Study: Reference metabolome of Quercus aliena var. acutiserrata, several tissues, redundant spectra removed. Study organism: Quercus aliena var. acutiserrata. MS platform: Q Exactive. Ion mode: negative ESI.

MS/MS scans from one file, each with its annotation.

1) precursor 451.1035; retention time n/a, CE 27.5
[(59.0138,12%) C2H3O2-; (61.9883,52%); (109.0296,27%) C6H5O2-; (123.0454,11%) C7H7O2-; (177.0194,28%) C9H5O4-; (189.0195,50%); (190.0270,13%) C10H6O4-•; (216.0065,9%); (217.0142,33%); (219.0300,12%) C11H7O5-; (231.0299,10%) C12H7O5-; (341.0667,100%) C18H13O7-; (342.0699,10%); (451.1032,33%) C24H19O9- precursor]
Interpretation: Ion formula C24H19O9-; adduct and structure open.

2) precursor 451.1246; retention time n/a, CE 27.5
[(61.9883,13%); (109.0296,18%) C6H5O2-; (123.0454,12%) C7H7O2-; (125.0246,17%) C6H5O3-; (137.0247,19%) C7H5O3-; (151.0403,8%) C8H7O3-; (161.0246,6%) C9H5O3-; (165.0195,7%) C8H5O4-; (179.0352,7%) C9H7O4-; (203.0714,11%) C12H11O3-; (205.0506,7%) C11H9O4-; (245.0819,17%) C14H13O4-; (289.0717,100%) C15H13O6-; (290.0752,7%)]
Interpretation: Ion formula C21H23O11-; adduct and structure open. Class: Flavonoids.

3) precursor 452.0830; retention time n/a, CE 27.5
[(59.0138,24%) C2H3O2-; (61.9883,50%); (71.0139,8%) C3H3O2-; (108.0220,11%) C6H4O2-•; (123.0090,8%); (125.0247,35%) C6H5O3-; (138.0199,100%) C6H4NO3-; (151.0039,6%); (169.0145,48%) C7H5O5-; (211.0250,5%) C9H7O6-; (288.1534,7%); (289.1549,6%); (313.0565,67%) C13H13O9-; (452.0822,34%) C19H18NO12- precursor]
Interpretation: Ion formula C19H18NO12-; adduct and structure open.

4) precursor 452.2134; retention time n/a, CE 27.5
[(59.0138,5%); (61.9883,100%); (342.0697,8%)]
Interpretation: Unassigned.

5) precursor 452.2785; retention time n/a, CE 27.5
[(78.9591,19%) O3P-; (140.0121,5%) C2H7NO4P-; (196.0381,9%) C5H11NO5P-; (255.2329,100%) C16H31O2-; (256.2364,8%); (452.2780,32%) C21H43NO7P- precursor]
Interpretation: lysophosphatidylethanolamine; LPE 16:0; C21H44NO7P; [M-H]-. Branching and the place of the chain on the backbone are not determined.

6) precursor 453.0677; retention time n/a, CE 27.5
[(123.0090,8%); (124.0168,10%) C6H4O3-•; (125.0247,17%) C6H5O3-; (139.0402,5%) C7H7O3-; (169.0145,19%) C7H5O5-; (190.0274,5%); (191.0352,5%) C10H7O4-; (217.0142,5%); (218.0222,5%); (246.0170,19%); (247.0247,100%) C12H7O6-; (248.0281,5%); (313.0566,4%) C13H13O9-; (409.0775,13%) C18H17O11-]
Interpretation: Likely formula C19H18O13 ([M-H]-, ion C19H17O13-).

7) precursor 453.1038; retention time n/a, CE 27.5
[(61.9883,4%); (107.0141,5%); (123.0090,13%); (124.0168,19%) C6H4O3-•; (125.0247,30%) C6H5O3-; (139.0039,4%); (139.0403,7%) C7H7O3-; (140.0118,4%) C6H4O4-•; (151.0038,6%); (168.0067,6%) C7H4O5-•; (169.0144,34%) C7H5O5-; (183.0299,5%) C8H7O5-; (313.0567,6%) C13H13O9-; (453.1037,100%) C20H21O12- precursor]
Interpretation: Ion formula C20H21O12-; adduct and structure open.

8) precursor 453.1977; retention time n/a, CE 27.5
[(59.0138,100%) C2H3O2-; (61.9883,14%); (71.0139,29%) C3H3O2-; (73.0295,14%) C3H5O2-; (83.0140,8%) C4H3O2-; (85.0296,19%) C4H5O2-; (101.0246,40%) C4H5O3-; (113.0246,14%) C5H5O3-; (125.0247,7%) C6H5O3-; (131.0352,58%) C5H7O4-; (161.0459,18%) C6H9O5-; (169.0145,8%) C7H5O5-; (261.1342,99%) C12H21O6-; (393.1764,45%) C17H29O10-]
Interpretation: Ion formula C19H33O12-; adduct and structure open.

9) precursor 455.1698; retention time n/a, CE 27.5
[(59.0138,10%) C2H3O2-; (61.9883,18%); (69.0347,5%) C4H5O-; (78.9591,38%) O3P-; (96.9699,4%) H2O4P-; (152.9961,48%) C3H6O5P-; (165.1286,23%) C11H17O-; (171.0064,6%) C3H8O6P-; (183.1392,83%) C11H19O2-; (184.1427,3%); (185.0094,5%) C7H5O6-; (227.1289,26%) C12H19O4-; (455.1685,100%) C18H32O11P- precursor]
Interpretation: Ion formula C18H32O11P-; adduct and structure open.

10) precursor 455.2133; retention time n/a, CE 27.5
[(59.0138,85%) C2H3O2-; (61.9883,22%); (71.0139,25%) C3H3O2-; (73.0295,13%) C3H5O2-; (83.0139,8%) C4H3O2-; (85.0296,18%) C4H5O2-; (99.0089,6%) C4H3O3-; (101.0246,39%) C4H5O3-; (113.0246,13%) C5H5O3-; (131.0352,46%) C5H7O4-; (161.0458,9%) C6H9O5-; (263.1498,100%) C12H23O6-; (395.1926,27%) C17H31O10-]
Interpretation: Ion formula C19H35O12-; adduct and structure open.

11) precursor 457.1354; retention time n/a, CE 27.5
[(59.0138,18%) C2H3O2-; (71.0138,11%) C3H3O2-; (89.0246,13%) C3H5O3-; (101.0246,9%) C4H5O3-; (119.0353,6%) C4H7O4-; (123.0090,12%); (125.0247,15%) C6H5O3-; (125.0609,5%) C7H9O2-; (145.0297,9%) C9H5O2-; (151.0039,7%); (169.0145,16%) C7H5O5-; (305.1243,26%) C13H21O8-; (439.1243,6%) C20H23O11-; (457.1337,100%) C20H25O12- precursor]
Interpretation: Ion formula C20H25O12-; adduct and structure open.

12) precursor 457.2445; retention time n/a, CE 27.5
[(59.0138,100%) C2H3O2-; (61.9883,5%); (71.0139,14%) C3H3O2-; (85.0296,5%) C4H5O2-; (89.0245,4%) C3H5O3-; (101.0247,9%) C4H5O3-; (113.0248,7%) C5H5O3-; (161.0458,16%) C6H9O5-; (163.0590,7%); (207.0487,6%); (397.2239,9%) C21H33O7-]
Interpretation: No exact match. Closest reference: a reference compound, CC1=CC2C(CC1OC1OC(CO)C(O)C(O)C1O)C(C)CC(=O)C2C(C)C ([M+HCOO]- 443.2287), shifted by +14.0157 (+CH2). So [M+HCOO]- of C22H36O7. Suggests one more CH2 (methylated form or homolog).

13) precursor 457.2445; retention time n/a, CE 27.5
[(59.0138,100%) C2H3O2-; (71.0138,10%) C3H3O2-; (89.0245,9%) C3H5O3-; (101.0245,7%) C4H5O3-; (113.0246,5%) C5H5O3-; (119.0352,4%); (161.0458,9%) C6H9O5-; (397.2245,4%) C21H33O7-]
Interpretation: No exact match. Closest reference: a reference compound, CC1=CC2C(CC1OC1OC(CO)C(O)C(O)C1O)C(C)CC(=O)C2C(C)C ([M+HCOO]- 443.2287), shifted by +14.0157 (+CH2). That gives C22H36O7 ([M+HCOO]-). Likely change: one more CH2 (methylated form or homolog).

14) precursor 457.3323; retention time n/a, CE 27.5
[(57.0342,1%) C3H5O-; (59.0136,2%) C2H3O2-; (61.9882,2%); (70.0008,1%); (71.0502,1%) C4H7O-; (163.1132,3%) C11H15O-; (281.1176,1%); (381.2797,5%) C26H37O2-; (383.2951,4%) C26H39O2-; (397.3115,7%) C27H41O2-; (398.3169,1%); (411.3278,1%) C28H43O2-; (413.3433,7%) C28H45O2-; (457.3314,100%) C29H45O4- precursor]
Interpretation: Ion formula C29H45O4-; adduct and structure open.

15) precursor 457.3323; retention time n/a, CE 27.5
[(59.0138,1%) C2H3O2-; (69.0346,2%) C4H5O-; (381.2802,1%) C26H37O2-; (397.3110,7%) C27H41O2-; (398.3154,1%); (413.3431,17%) C28H45O2-; (414.3464,2%); (439.3220,3%) C29H43O3-; (457.3323,100%) C29H45O4- precursor]
Interpretation: Ion formula C29H45O4-; adduct and structure open.

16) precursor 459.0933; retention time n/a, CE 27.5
[(61.9883,5%); (88.9882,8%) C2HO4-; (133.0298,8%) C8H5O2-; (176.0116,5%); (177.0195,100%) C9H5O4-; (459.0930,15%) C22H19O11- precursor]
Interpretation: Likely formula C22H20O11 ([M-H]-, ion C22H19O11-).

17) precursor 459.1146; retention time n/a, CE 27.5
[(59.0137,7%) C2H3O2-; (61.9883,28%); (71.0138,9%) C3H3O2-; (85.0296,8%) C4H5O2-; (123.0090,12%); (125.0246,46%) C6H5O3-; (151.0041,8%); (168.0067,10%) C7H4O5-•; (169.0144,65%) C7H5O5-; (211.0248,42%) C9H7O6-; (271.0457,100%) C11H11O8-; (313.0564,10%) C13H13O9-; (331.0670,22%) C13H15O10-; (399.0932,33%) C17H19O11-]
Interpretation: Ion formula C19H23O13-; adduct and structure open.

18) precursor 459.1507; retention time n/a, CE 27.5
[(59.0138,5%) C2H3O2-; (71.0139,5%) C3H3O2-; (91.0190,7%); (93.0347,7%); (101.0246,6%) C4H5O3-; (121.0297,10%); (137.0247,8%) C7H5O3-; (151.0403,100%) C8H7O3-; (152.0437,4%); (459.1546,6%) C20H27O12- precursor]
Interpretation: C20H28O12, [M-H]-: COC(=O)c1ccccc1OC1OC(CO)C(O)C(O)C1OC1OC(C)C(O)C(O)C1O or an isomer (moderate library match).

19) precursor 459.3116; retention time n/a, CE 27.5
[(57.0345,4%) C3H5O-; (59.0136,2%) C2H3O2-; (61.9882,2%); (125.0608,1%) C7H9O2-; (349.2164,1%); (355.2993,2%); (365.2469,2%); (381.2804,8%) C26H37O2-; (397.3113,27%) C27H41O2-; (398.3141,4%); (415.3213,12%) C27H43O3-; (416.3235,1%); (441.3015,6%) C28H41O4-; (459.3100,100%) C28H43O5- precursor]
Interpretation: Likely formula C28H44O5 ([M-H]-, ion C28H43O5-).
Chance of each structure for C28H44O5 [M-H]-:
- 0.08 CC(C)=CCCC(C(=O)O)=C1C(O)CC2(C)C1CC(O)C1C2CCC2C(C)C(O)CCC21C
- 0.04 CC1(C)C(O)CCC2(C)C1CCC1(C)C2CCC2C3C(C(=O)O)CCC3(C(=O)O)CCC21C
- 0.88 none of these

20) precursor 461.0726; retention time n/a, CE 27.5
[(59.0138,6%) C2H3O2-; (71.0138,7%) C3H3O2-; (85.0296,9%) C4H5O2-; (93.0347,4%) C6H5O-; (113.0247,13%) C5H5O3-; (187.0402,4%) C11H7O3-; (229.0507,12%) C13H9O4-; (257.0455,7%) C14H9O5-; (285.0404,100%) C15H9O6-; (286.0438,6%); (461.0710,5%) C21H17O12- precursor]
Interpretation: Level 2: Kaempferol 3-glucuronide | C21H18O12 | [M-H]- | OC1C(O)C(Oc2c(-c3ccc(O)cc3)oc3cc(O)cc(O)c3c2=O)OC(C(=O)O)C1O Stereochemistry is not determined.

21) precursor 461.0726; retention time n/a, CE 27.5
[(59.0138,8%) C2H3O2-; (71.0139,7%) C3H3O2-; (85.0296,10%) C4H5O2-; (93.0346,5%) C6H5O-; (113.0246,15%) C5H5O3-; (187.0402,4%) C11H7O3-; (229.0506,12%) C13H9O4-; (257.0455,7%) C14H9O5-; (285.0404,100%) C15H9O6-; (286.0439,9%); (461.0708,7%) C21H17O12- precursor]
Interpretation: Neutral formula C21H18O12 ([M-H]-); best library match Kaempferol 3-glucuronide, SMILES O=C(O)C1OC(Oc2c(-c3ccc(O)cc3)oc3cc(O)cc(O)c3c2=O)C(O)C(O)C1O. Stereochemistry is not determined.

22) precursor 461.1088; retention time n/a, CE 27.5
[(59.0138,17%) C2H3O2-; (61.9883,18%); (69.0346,5%) C4H5O-; (71.0138,15%) C3H3O2-; (89.0245,18%) C3H5O3-; (101.0246,5%) C4H5O3-; (123.0090,7%); (124.0168,20%) C6H4O3-•; (125.0246,62%) C6H5O3-; (149.9960,35%); (167.1079,70%) C10H15O2-; (168.0065,61%) C7H4O5-•; (169.0138,5%) C7H5O5-; (461.1088,100%) C22H21O11- precursor]
Interpretation: Ion formula C22H21O11-; adduct and structure open.

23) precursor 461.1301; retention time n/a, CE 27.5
[(59.0138,35%) C2H3O2-; (71.0138,15%) C3H3O2-; (89.0246,14%) C3H5O3-; (101.0246,8%) C4H5O3-; (113.0246,6%) C5H5O3-; (117.9733,7%); (119.0352,6%) C4H7O4-; (123.0091,13%); (125.0246,19%) C6H5O3-; (147.0666,8%) C6H11O4-; (151.0040,10%); (169.0145,25%) C7H5O5-; (179.0564,9%) C6H11O6-; (461.1296,100%) C19H25O13- precursor]
Interpretation: Likely formula C19H26O13 ([M-H]-, ion C19H25O13-).

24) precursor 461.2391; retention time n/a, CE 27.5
[(59.0138,85%) C2H3O2-; (71.0139,45%) C3H3O2-; (73.0295,27%) C3H5O2-; (89.0246,48%) C3H5O3-; (99.0453,22%) C5H7O2-; (101.0246,22%) C4H5O3-; (109.0297,19%) C6H5O2-; (119.0352,20%) C4H7O4-; (153.0196,21%) C7H5O4-; (207.1029,23%) C12H15O3-; (225.1133,21%) C12H17O4-; (281.1758,100%) C16H25O4-; (312.9990,30%); (328.0224,18%)]
Interpretation: Likely formula C22H38O10 ([M-H]-, ion C22H37O10-).

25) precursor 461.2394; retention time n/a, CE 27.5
[(59.0138,94%) C2H3O2-; (71.0138,49%) C3H3O2-; (73.0295,28%) C3H5O2-; (89.0245,49%) C3H5O3-; (99.0453,19%) C5H7O2-; (101.0245,28%) C4H5O3-; (113.0246,18%) C5H5O3-; (119.0352,18%) C4H7O4-; (153.0196,20%) C7H5O4-; (207.1028,27%) C12H15O3-; (225.1134,26%) C12H17O4-; (281.1758,100%) C16H25O4-; (299.9911,33%); (315.0148,31%)]
Interpretation: Ion formula C22H37O10-; adduct and structure open.

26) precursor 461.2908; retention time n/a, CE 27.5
[(59.0138,4%) C2H3O2-; (61.9883,4%); (85.0660,3%) C5H9O-; (109.0660,4%) C7H9O-; (155.0716,3%) C8H11O3-; (305.2114,3%); (309.2223,2%) C22H29O-; (339.2692,10%) C24H35O-; (361.2752,3%) C23H37O3-; (383.2597,2%) C25H35O3-; (399.2906,17%) C26H39O3-; (417.3051,2%); (443.2793,5%) C27H39O5-; (461.2913,100%) C27H41O6- precursor]
Interpretation: Ion formula C27H41O6-; adduct and structure open.

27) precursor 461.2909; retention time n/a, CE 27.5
[(97.0661,7%) C6H9O-; (195.1390,3%) C12H19O2-; (207.1392,2%) C13H19O2-; (209.1547,4%) C13H21O2-; (293.2123,7%) C18H29O3-; (319.2285,3%) C20H31O3-; (399.2907,7%) C26H39O3-; (417.3011,52%) C26H41O4-; (418.3044,5%); (443.2798,4%) C27H39O5-; (461.2905,100%) C27H41O6- precursor]
Interpretation: Ion formula C27H41O6-; adduct and structure open.

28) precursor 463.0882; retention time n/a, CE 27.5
[(109.0297,25%) C6H5O2-; (137.0247,100%) C7H5O3-; (153.0923,17%) C9H13O2-; (165.0195,52%) C8H5O4-; (177.0195,73%) C9H5O4-; (208.0015,48%); (209.0092,70%) C9H5O6-; (221.0092,85%); (246.9883,100%); (299.0922,24%) C17H15O5-; (331.1186,41%) C18H19O6-; (343.0826,35%) C18H15O7-; (375.1085,50%) C19H19O8-; (401.0879,25%) C20H17O9-]
Interpretation: Likely formula C21H20O12 ([M-H]-, ion C21H19O12-).

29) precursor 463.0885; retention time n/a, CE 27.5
[(59.0138,16%) C2H3O2-; (61.9883,65%); (121.0297,18%) C7H5O2-; (137.0247,37%) C7H5O3-; (165.0195,19%) C8H5O4-; (177.0195,76%) C9H5O4-; (183.1392,35%); (208.0015,51%); (209.0091,27%) C9H5O6-; (221.0092,100%); (246.9884,69%); (331.1183,21%) C18H19O6-; (375.1088,31%) C19H19O8-; (401.0880,29%) C20H17O9-]
Interpretation: Ion formula C21H19O12-; adduct and structure open.

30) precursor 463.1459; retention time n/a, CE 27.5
[(59.0138,7%) C2H3O2-; (71.0138,5%) C3H3O2-; (89.0245,3%) C3H5O3-; (101.0245,4%) C4H5O3-; (107.0141,4%); (123.0090,15%); (125.0246,18%) C6H5O3-; (139.0040,4%); (151.0039,12%); (168.0066,3%) C7H4O5-•; (169.0144,24%) C7H5O5-; (211.0246,3%) C9H7O6-; (271.0459,4%) C11H11O8-; (463.1460,100%) C19H27O13- precursor]
Interpretation: Likely formula C19H28O13 ([M-H]-, ion C19H27O13-).
